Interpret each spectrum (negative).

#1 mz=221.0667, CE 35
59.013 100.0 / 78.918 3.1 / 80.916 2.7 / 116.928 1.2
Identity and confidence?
Composition C8H13O7-; not identified further. Confidence 0.99. Observed at 152 s.
Assigned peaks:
59.013 = C2H3O2-
Chance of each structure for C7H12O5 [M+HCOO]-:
Glyceryl diacetate, CC(=O)OCC(CO)OC(C)=O 25%
[(2R,3S)-1,2-dihydroxy-5-oxopentan-3-yl] acetate, CC(=O)OC(CC=O)C(O)CO 3%
not listed 72%

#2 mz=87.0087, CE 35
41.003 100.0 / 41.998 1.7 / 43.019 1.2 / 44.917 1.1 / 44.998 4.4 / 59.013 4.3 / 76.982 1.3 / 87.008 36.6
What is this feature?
Composition C3H3O3-; not identified further. Confidence 1.00. Observed at 152 s.
Assigned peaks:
87.008 = C3H3O3- (precursor)
59.013 = C2H3O2-
44.998 = CHO2-
41.003 = C2HO-

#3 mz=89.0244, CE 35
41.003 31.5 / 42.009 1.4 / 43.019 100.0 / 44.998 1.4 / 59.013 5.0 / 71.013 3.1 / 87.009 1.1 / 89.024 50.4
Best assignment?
Composition C3H5O3-; not identified further. Confidence 1.00. Observed at 141 s.
Assigned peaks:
89.024 = C3H5O3- (precursor)
59.013 = C2H3O2-
43.019 = C2H3O-
41.003 = C2HO-

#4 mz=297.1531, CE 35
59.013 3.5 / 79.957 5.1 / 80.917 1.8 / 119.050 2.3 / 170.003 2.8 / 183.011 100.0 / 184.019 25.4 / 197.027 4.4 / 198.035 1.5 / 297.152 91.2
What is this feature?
C16H25O3S-; most likely C16H26O3S as [M-H]-. No structure assigned. Class: Benzene and substituted derivatives. Confidence 0.99. Observed at 141 s.
Assigned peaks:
297.152 = C16H25O3S- (precursor)
197.027 = C9H9O3S-
184.019 = C8H8O3S-•
183.011 = C8H7O3S-
Chance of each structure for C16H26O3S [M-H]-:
4-decan-3-ylbenzenesulfonic acid, CCCCCCCC(CC)c1ccc(S(=O)(=O)O)cc1 12%
4-decan-2-ylbenzenesulfonic acid, CCCCCCCCC(C)c1ccc(S(=O)(=O)O)cc1 7%
4-decylbenzenesulfonic acid, CCCCCCCCCCc1ccc(S(=O)(=O)O)cc1 5%
4-decan-5-ylbenzenesulfonic acid, CCCCCC(CCCC)c1ccc(S(=O)(=O)O)cc1 4%
C10-LAS, CCCCCCC(CCC)c1ccc(S(=O)(=O)O)cc1 4%
not listed 68%

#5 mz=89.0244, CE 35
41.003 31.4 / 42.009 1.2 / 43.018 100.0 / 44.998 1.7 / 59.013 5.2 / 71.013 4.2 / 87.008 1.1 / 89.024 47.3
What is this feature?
Composition C3H5O3-; not identified further. Confidence 1.00. Observed at 146 s.
Assigned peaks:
89.024 = C3H5O3- (precursor)
71.013 = C3H3O2-
59.013 = C2H3O2-
43.018 = C2H3O-
41.003 = C2HO-

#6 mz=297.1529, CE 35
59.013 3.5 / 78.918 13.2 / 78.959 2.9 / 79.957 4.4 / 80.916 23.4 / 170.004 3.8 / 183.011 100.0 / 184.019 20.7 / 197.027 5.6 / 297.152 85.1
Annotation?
C16H25O3S-; most likely C16H26O3S as [M-H]-. No structure assigned. Confidence 0.99. Observed at 154 s.
Assigned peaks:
297.152 = C16H25O3S- (precursor)
197.027 = C9H9O3S-
184.019 = C8H8O3S-•
183.011 = C8H7O3S-

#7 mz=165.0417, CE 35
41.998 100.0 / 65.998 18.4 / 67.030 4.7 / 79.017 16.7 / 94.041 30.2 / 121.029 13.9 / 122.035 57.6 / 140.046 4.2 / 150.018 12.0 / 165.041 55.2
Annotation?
Level 2: 3-Methylxanthine | C6H6N4O2 | [M-H]- | Cn1c(=O)[nH]c(=O)c2[nH]cnc21. Belongs to Organoheterocyclic compounds / Imidazopyrimidines. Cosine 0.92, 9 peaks. Observed at 154 s.
Assigned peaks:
165.041 = C6H5N4O2- (precursor)
122.035 = C5H4N3O-
94.041 = C4H4N3-
79.017 = C3HN3-•
67.030 = C3H3N2-
65.998 = C3NO-
41.998 = CNO- cyanate

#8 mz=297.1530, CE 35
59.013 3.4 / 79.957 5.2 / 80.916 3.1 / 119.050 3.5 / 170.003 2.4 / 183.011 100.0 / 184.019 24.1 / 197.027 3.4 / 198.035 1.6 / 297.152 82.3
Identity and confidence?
C16H25O3S-; most likely C16H26O3S as [M-H]-. No structure assigned. Confidence 0.99. Observed at 145 s.
Assigned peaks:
297.152 = C16H25O3S- (precursor)
184.019 = C8H8O3S-•
183.011 = C8H7O3S-
Chance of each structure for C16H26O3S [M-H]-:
4-decan-3-ylbenzenesulfonic acid, CCCCCCCC(CC)c1ccc(S(=O)(=O)O)cc1 12%
4-decan-2-ylbenzenesulfonic acid, CCCCCCCCC(C)c1ccc(S(=O)(=O)O)cc1 7%
4-decylbenzenesulfonic acid, CCCCCCCCCCc1ccc(S(=O)(=O)O)cc1 5%
4-decan-5-ylbenzenesulfonic acid, CCCCCC(CCCC)c1ccc(S(=O)(=O)O)cc1 4%
C10-LAS, CCCCCCC(CCC)c1ccc(S(=O)(=O)O)cc1 4%
not listed 68%

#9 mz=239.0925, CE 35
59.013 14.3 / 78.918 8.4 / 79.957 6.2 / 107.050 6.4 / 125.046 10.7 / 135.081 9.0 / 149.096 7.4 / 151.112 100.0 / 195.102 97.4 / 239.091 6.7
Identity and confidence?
C12H15O5-; most likely C12H16O5 as [M-H]-. No structure assigned. Confidence 0.99. Observed at 146 s.
Assigned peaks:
239.091 = C12H15O5- (precursor)
195.102 = C11H15O3-
151.112 = C10H15O-
149.096 = C10H13O-
135.081 = C9H11O-
107.050 = C7H7O-
59.013 = C2H3O2-
Chance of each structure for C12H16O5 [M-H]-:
CMPF, CCCc1oc(CCC(=O)O)c(C(=O)O)c1C 30%
2-carboxyethyl-5-furanpentanoic acid, O=C(O)CCCCc1ccc(CCC(=O)O)o1 4%
5-(2-carboxyethyl)-3-methyl-4-propylfuran-2-carboxylic acid, CCCc1c(CCC(=O)O)oc(C(=O)O)c1C 4%
not listed 62%

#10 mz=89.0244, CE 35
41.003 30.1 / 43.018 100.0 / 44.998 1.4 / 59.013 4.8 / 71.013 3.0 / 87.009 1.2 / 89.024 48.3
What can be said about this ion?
Composition C3H5O3-; not identified further. Confidence 1.00. Observed at 151 s.
Assigned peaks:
89.024 = C3H5O3- (precursor)
59.013 = C2H3O2-
43.018 = C2H3O-
41.003 = C2HO-

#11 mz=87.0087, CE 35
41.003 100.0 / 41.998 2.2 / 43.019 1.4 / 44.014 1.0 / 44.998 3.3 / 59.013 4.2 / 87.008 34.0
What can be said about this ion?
Composition C3H3O3-; not identified further. Confidence 1.00. Observed at 140 s.
Assigned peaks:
87.008 = C3H3O3- (precursor)
59.013 = C2H3O2-
41.003 = C2HO-

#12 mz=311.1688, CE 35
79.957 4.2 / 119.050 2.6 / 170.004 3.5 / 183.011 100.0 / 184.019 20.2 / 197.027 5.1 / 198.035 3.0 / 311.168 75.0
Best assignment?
C17H27O3S-; most likely C17H28O3S as [M-H]-. No structure assigned. Class: Benzene and substituted derivatives. Confidence 0.99. Observed at 138 s.
Assigned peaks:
311.168 = C17H27O3S- (precursor)
197.027 = C9H9O3S-
184.019 = C8H8O3S-•
183.011 = C8H7O3S-
Chance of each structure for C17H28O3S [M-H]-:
4-undecan-3-ylbenzenesulfonic acid, CCCCCCCCC(CC)c1ccc(S(=O)(=O)O)cc1 13%
4-undecan-6-ylbenzenesulfonic acid, CCCCCC(CCCCC)c1ccc(S(=O)(=O)O)cc1 11%
C11-LAS, CCCCCCC(CCCC)c1ccc(S(=O)(=O)O)cc1 7%
4-undecan-2-ylbenzenesulfonic acid, CCCCCCCCCC(C)c1ccc(S(=O)(=O)O)cc1 7%
not listed 62%

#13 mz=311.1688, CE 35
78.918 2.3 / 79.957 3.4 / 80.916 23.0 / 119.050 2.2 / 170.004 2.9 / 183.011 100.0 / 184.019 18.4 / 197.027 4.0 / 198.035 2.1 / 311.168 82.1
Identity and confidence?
C17H27O3S-; most likely C17H28O3S as [M-H]-. No structure assigned. Class: Benzene and substituted derivatives. Confidence 0.98. Observed at 151 s.
Assigned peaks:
311.168 = C17H27O3S- (precursor)
184.019 = C8H8O3S-•
183.011 = C8H7O3S-
Chance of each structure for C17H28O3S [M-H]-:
4-undecan-3-ylbenzenesulfonic acid, CCCCCCCCC(CC)c1ccc(S(=O)(=O)O)cc1 13%
4-undecan-6-ylbenzenesulfonic acid, CCCCCC(CCCCC)c1ccc(S(=O)(=O)O)cc1 11%
C11-LAS, CCCCCCC(CCCC)c1ccc(S(=O)(=O)O)cc1 7%
4-undecan-2-ylbenzenesulfonic acid, CCCCCCCCCC(C)c1ccc(S(=O)(=O)O)cc1 7%
not listed 62%

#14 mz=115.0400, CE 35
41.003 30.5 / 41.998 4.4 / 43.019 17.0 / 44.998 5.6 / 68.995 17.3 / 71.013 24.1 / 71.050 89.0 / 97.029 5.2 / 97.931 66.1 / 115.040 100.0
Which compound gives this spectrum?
Composition C5H7O3-; not identified further. Confidence 0.98. Observed at 150 s.
Assigned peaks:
115.040 = C5H7O3- (precursor)
97.029 = C5H5O2-
71.050 = C4H7O-
71.013 = C3H3O2-
44.998 = CHO2-
43.019 = C2H3O-
41.003 = C2HO-

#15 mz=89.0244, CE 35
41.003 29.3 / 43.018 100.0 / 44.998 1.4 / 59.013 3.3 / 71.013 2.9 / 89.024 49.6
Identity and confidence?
Composition C3H5O3-; not identified further. Confidence 1.00. Observed at 156 s.
Assigned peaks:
89.024 = C3H5O3- (precursor)
43.018 = C2H3O-
41.003 = C2HO-

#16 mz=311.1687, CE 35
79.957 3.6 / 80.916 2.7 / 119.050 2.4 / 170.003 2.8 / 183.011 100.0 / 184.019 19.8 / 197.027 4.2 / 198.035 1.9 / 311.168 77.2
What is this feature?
C17H27O3S-; most likely C17H28O3S as [M-H]-. No structure assigned. Confidence 0.99. Observed at 147 s.
Assigned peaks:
311.168 = C17H27O3S- (precursor)
197.027 = C9H9O3S-
184.019 = C8H8O3S-•
183.011 = C8H7O3S-
Chance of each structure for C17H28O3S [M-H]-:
4-undecan-3-ylbenzenesulfonic acid, CCCCCCCCC(CC)c1ccc(S(=O)(=O)O)cc1 13%
4-undecan-6-ylbenzenesulfonic acid, CCCCCC(CCCCC)c1ccc(S(=O)(=O)O)cc1 11%
C11-LAS, CCCCCCC(CCCC)c1ccc(S(=O)(=O)O)cc1 7%
4-undecan-2-ylbenzenesulfonic acid, CCCCCCCCCC(C)c1ccc(S(=O)(=O)O)cc1 7%
not listed 62%

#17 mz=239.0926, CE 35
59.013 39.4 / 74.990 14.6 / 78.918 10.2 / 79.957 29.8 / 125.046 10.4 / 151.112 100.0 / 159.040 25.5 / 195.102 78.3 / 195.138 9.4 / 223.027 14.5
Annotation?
C12H15O5-; most likely C12H16O5 as [M-H]-. No structure assigned. Confidence 0.97. Observed at 141 s.
Assigned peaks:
195.102 = C11H15O3-
151.112 = C10H15O-
59.013 = C2H3O2-
Chance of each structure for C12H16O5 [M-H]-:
CMPF, CCCc1oc(CCC(=O)O)c(C(=O)O)c1C 30%
2-carboxyethyl-5-furanpentanoic acid, O=C(O)CCCCc1ccc(CCC(=O)O)o1 4%
5-(2-carboxyethyl)-3-methyl-4-propylfuran-2-carboxylic acid, CCCc1c(CCC(=O)O)oc(C(=O)O)c1C 4%
not listed 62%

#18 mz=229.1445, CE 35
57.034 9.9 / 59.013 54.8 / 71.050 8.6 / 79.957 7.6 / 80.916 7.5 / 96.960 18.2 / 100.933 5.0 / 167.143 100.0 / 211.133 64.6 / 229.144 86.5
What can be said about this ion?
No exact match. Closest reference: Undecanedioic acid, O=C(O)CCCCCCCCCC(=O)O ([M-H]- 215.1289), shifted by +14.0157 (+CH2). 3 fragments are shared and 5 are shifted. Formula C12H22O4, [M-H]-. The link is tentative. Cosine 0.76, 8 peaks. Observed at 139 s.
Assigned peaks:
229.144 = C12H21O4- (precursor)
211.133 = C12H19O3-
167.143 = C11H19O-
71.050 = C4H7O-
57.034 = C3H5O-

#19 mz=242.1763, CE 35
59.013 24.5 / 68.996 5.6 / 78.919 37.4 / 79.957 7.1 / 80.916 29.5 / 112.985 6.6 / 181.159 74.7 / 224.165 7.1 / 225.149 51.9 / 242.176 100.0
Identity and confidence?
C13H24NO3-; most likely C13H25NO3 as [M-H]-. No structure assigned. Class: Fatty Acyls. Confidence 0.97. Observed at 139 s.
Assigned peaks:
242.176 = C13H24NO3- (precursor)
225.149 = C13H21O3-
224.165 = C13H22NO2-
181.159 = C12H21O-
59.013 = C2H3O2-
Chance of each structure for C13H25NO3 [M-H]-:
13-amino-13-oxotridecanoic acid, NC(=O)CCCCCCCCCCCC(=O)O (in silico) 15%
3-(2-amino-2-oxoethyl)-6-methyl-5-propan-2-ylheptanoic acid, CC(C)C(CC(CC(N)=O)CC(=O)O)C(C)C 4%
not listed 81%

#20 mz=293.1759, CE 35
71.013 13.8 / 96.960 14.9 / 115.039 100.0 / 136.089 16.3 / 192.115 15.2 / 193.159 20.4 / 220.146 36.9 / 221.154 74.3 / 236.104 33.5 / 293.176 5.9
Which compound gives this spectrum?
Composition C17H25O4-; not identified further. Class: Prenol lipids. Confidence 1.00. Observed at 152 s.
Assigned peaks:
293.176 = C17H25O4- (precursor)
236.104 = C13H16O4-•
221.154 = C14H21O2-
220.146 = C14H20O2-•
193.159 = C13H21O-
192.115 = C12H16O2-•
136.089 = C9H12O-•
115.039 = C5H7O3-
71.013 = C3H3O2-

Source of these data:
Sample origin: Homo sapiens
Mass spectrometer: Thermo Orbitrap Fusion Lumos Tribrid
Sample metadata: material: bone marrow serum; clinical group: leukemia, short-term responder to CD19 CAR T therapy; method: HILIC negative; treatment: CD19 CAR T cell therapy; time: day 28 after CAR T infusion; sample source: Bone marrow serum
Data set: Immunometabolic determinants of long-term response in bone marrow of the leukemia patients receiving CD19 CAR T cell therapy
